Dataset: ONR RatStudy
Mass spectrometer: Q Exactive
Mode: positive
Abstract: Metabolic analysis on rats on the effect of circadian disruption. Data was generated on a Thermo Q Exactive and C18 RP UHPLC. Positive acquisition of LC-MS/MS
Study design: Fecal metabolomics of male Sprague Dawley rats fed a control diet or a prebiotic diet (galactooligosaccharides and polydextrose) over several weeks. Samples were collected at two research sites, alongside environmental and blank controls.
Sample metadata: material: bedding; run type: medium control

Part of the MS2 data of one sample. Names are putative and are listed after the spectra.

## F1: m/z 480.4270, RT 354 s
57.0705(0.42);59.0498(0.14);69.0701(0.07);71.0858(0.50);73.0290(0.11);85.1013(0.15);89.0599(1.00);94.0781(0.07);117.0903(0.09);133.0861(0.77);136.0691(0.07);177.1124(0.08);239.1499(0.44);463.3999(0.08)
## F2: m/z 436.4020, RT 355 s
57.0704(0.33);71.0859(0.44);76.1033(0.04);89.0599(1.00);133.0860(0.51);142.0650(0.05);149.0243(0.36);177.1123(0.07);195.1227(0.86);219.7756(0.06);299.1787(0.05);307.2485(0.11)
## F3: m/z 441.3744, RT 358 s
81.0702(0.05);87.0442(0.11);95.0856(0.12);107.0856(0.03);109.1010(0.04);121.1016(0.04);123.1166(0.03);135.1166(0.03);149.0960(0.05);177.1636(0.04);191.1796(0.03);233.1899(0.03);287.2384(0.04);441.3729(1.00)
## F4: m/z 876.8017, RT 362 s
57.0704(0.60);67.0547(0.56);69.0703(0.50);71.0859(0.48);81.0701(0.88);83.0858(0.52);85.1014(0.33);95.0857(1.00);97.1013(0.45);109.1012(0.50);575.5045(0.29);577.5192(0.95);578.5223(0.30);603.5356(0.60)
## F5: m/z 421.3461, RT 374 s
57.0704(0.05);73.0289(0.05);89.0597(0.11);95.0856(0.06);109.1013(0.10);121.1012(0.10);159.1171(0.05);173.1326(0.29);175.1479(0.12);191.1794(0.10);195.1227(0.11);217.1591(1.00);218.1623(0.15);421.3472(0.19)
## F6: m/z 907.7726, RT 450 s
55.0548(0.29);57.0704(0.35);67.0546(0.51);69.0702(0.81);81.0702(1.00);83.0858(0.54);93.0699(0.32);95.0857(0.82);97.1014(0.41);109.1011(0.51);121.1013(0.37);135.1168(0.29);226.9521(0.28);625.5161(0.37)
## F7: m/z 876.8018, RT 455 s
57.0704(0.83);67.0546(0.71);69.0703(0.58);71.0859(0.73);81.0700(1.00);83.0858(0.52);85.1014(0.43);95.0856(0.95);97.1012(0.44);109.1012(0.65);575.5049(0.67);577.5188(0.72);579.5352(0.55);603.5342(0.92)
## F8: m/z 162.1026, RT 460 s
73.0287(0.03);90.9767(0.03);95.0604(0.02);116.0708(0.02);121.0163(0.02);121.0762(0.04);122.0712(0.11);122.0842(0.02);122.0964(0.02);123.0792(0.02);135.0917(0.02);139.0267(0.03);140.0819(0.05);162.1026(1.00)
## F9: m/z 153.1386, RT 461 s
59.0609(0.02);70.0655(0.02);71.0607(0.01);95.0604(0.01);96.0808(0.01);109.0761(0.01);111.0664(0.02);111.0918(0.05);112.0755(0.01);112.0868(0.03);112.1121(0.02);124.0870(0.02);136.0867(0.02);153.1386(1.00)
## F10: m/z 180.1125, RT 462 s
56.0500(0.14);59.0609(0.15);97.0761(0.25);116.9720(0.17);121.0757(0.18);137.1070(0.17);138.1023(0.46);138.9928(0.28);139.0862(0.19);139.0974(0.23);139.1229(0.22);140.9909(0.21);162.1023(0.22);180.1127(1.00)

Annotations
F1 (480.4270): Likely formula C26H54O6 ([M+NH4]+, ion C26H58NO6+). Class: Organooxygen compounds.
Structure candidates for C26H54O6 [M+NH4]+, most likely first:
2-[2-[2-[2-(2-hexadecoxyethoxy)ethoxy]ethoxy]ethoxy]ethanol, CCCCCCCCCCCCCCCCOCCOCCOCCOCCOCCO (48%)
something else (52%)
F2 (436.4020): Likely formula C24H50O5 ([M+NH4]+, ion C24H54NO5+). Class: Organooxygen compounds.
Structure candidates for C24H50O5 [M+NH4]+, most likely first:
2-[2-[2-(2-hexadecoxyethoxy)ethoxy]ethoxy]ethanol, CCCCCCCCCCCCCCCCOCCOCCOCCOCCO (51%)
something else (49%)
F3 (441.3744): Tentative: 11-oxo-alpha-amyrin (C30H48O2, [M+H]+), CC1CCC2(C)CCC3(C)C(=CC(=O)C4C5(C)CCC(O)C(C)(C)C5CCC43C)C2C1C, or a close isomer.
F4 (876.8017): Fragments: 577.5192 C37H69O4+, 95.0857 C7H11+. triacylglycerol; TG 52:2; C55H102O6; [M+NH4]+.
F5 (421.3461): The ion is C30H45O+.
F6 (907.7726): Peaks explained: 95.0857 C7H11+, 83.0858 C6H11+, 81.0702 C6H9+, 69.0702 C5H9+. Best ion formula, uncertain: C57H104NaO6+.
F7 (876.8018): The ion is C55H106NO6+.
F8 (162.1026): Fragment formulas: 122.0712 C6H8N3+, 121.0762 C7H9N2+. The ion is C9H12N3+. Estimated probability 0.97.
F9 (153.1386): The ion is C9H17N2+.
F10 (180.1125): The ion is C9H14N3O+.
